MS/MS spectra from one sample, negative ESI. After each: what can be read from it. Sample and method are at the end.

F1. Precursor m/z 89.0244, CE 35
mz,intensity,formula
41.003,23,C2HO- loss of CH4O2
42.009,5,
43.019,100,C2H3O- loss of CH2O2
45.993,4,
47.962,2,
59.014,9,C2H3O2- loss of CH2O
70.084,3,
72.902,3,
87.054,3,
89.024,69,precursor
Ion formula C3H5O3-; adduct and structure open. Confidence 1.00. RT = 6.4 min

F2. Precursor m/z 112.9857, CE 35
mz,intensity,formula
40.019,3,
41.003,2,
68.995,100,CF3- loss of CO2
112.985,2,precursor
Likely formula C2HF3O2 ([M-H]-, ion C2F3O2-). Confidence 0.99. RT = 6.4 min.
Structure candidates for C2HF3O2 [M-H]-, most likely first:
  Trifluoroacetic acid, O=C(O)C(F)(F)F: 0.52
  other: 0.48

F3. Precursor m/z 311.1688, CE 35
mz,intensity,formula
59.014,3,
79.957,2,
170.004,3,
183.012,100,C8H7O3S-
184.019,15,C8H8O3S-•
197.027,9,C9H9O3S-
198.035,5,
311.168,80,precursor
Likely formula C17H28O3S ([M-H]-, ion C17H27O3S-). Confidence 0.99. RT = 6.4 min.
Structure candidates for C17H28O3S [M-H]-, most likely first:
  4-undecan-3-ylbenzenesulfonic acid, CCCCCCCCC(CC)c1ccc(S(=O)(=O)O)cc1: 0.13
  4-undecan-6-ylbenzenesulfonic acid, CCCCCC(CCCCC)c1ccc(S(=O)(=O)O)cc1: 0.11
  C11-LAS, CCCCCCC(CCCC)c1ccc(S(=O)(=O)O)cc1: 0.07
  4-undecan-2-ylbenzenesulfonic acid, CCCCCCCCCC(C)c1ccc(S(=O)(=O)O)cc1: 0.07
  other: 0.62

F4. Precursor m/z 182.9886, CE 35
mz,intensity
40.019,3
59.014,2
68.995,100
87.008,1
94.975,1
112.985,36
Not annotated. RT = 6.4 min

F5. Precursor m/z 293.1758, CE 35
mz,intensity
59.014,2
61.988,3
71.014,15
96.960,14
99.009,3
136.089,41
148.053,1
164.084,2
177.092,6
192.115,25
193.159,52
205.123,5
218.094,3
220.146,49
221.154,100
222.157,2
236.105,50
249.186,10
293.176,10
Not annotated. RT = 6.4 min

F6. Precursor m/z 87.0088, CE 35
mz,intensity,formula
41.003,100,C2HO- loss of CH2O2
41.998,3,
43.019,16,C2H3O- loss of CO2
44.014,1,
44.998,3,
56.998,1,
59.014,7,C2H3O2- loss of CO
87.008,74,precursor
Ion formula C3H3O3-; adduct and structure open. Confidence 1.00. RT = 6.4 min

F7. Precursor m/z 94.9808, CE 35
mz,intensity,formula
40.019,5,
41.998,4,
50.003,4,
67.030,19,
68.014,3,
76.970,89,CHO2S- loss of H2O
79.957,90,
94.980,100,precursor
Ion formula CH3O3S-; adduct and structure open. May be an in-source fragment. Confidence 0.94. RT = 6.4 min

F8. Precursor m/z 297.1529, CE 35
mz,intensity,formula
57.034,2,
59.014,6,C2H3O2-
61.988,2,
68.053,2,
68.996,15,
71.050,3,
74.990,2,
78.959,5,
79.957,3,
87.008,3,
96.860,2,
112.985,19,
149.009,25,
183.012,100,C8H7O3S-
184.019,18,C8H8O3S-•
197.027,8,C9H9O3S-
198.016,2,
198.035,5,
232.126,2,
249.273,2,
297.152,84,precursor
Likely formula C16H26O3S ([M-H]-, ion C16H25O3S-). Confidence 0.99. RT = 6.4 min

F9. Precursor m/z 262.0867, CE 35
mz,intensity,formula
59.014,4,C2H3O2-
79.957,100,
80.965,3,
81.953,3,
87.009,5,C3H3O3-
93.973,5,
101.889,3,
106.981,4,
111.036,3,
116.928,3,
122.083,3,
173.944,3,
190.041,53,
214.854,3,
235.075,60,C8H15N2O4S- loss of HCN
244.257,3,
Likely formula C9H17N3O4S ([M-H]-, ion C9H16N3O4S-). Confidence 0.71. RT = 6.4 min

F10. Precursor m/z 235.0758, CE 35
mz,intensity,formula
50.938,1,
59.014,35,C2H3O2-
61.988,2,
79.957,100,
80.965,4,HO3S-
93.973,4,
106.981,1,
177.092,13,
190.041,20,
218.094,2,
235.075,16,precursor
Tentative composition C8H15N2O4S-. Confidence 0.87. RT = 6.4 min

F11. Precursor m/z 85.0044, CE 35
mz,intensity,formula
40.006,14,
41.014,7,
41.998,100,CNO- loss of HNCO
45.993,52,
57.993,5,CNO2- loss of HCN
74.939,3,
85.004,60,precursor
Ion formula C2HN2O2-; adduct and structure open. Confidence 0.92. RT = 6.4 min

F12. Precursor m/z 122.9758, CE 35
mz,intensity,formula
44.998,2,
59.014,2,
64.970,3,
79.957,100,
94.981,19,CH3O3S- loss of CO
122.975,12,precursor
Likely formula C2H4O4S ([M-H]-, ion C2H3O4S-). Likely class: Organic sulfonic acids and derivatives. Confidence 1.00. RT = 6.5 min.
Structure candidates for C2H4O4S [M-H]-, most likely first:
  Sulfoacetaldehyde, O=CCS(=O)(=O)O: 0.48
  oxirane-2-sulfonic acid, O=S(=O)(O)C1CO1: 0.04
  other: 0.48

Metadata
Organism: Homo sapiens
Instrument: Thermo Orbitrap Fusion Lumos Tribrid
Preparation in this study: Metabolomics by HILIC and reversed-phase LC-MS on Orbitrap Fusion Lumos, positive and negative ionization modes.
This injection: health: leukemia, short-term responder to CD19 CAR T therapy; treatment: rapamycin (mTOR inhibitor); material: CAR-T cells; method: HILIC negative mode; outcome: Short term responders
Project: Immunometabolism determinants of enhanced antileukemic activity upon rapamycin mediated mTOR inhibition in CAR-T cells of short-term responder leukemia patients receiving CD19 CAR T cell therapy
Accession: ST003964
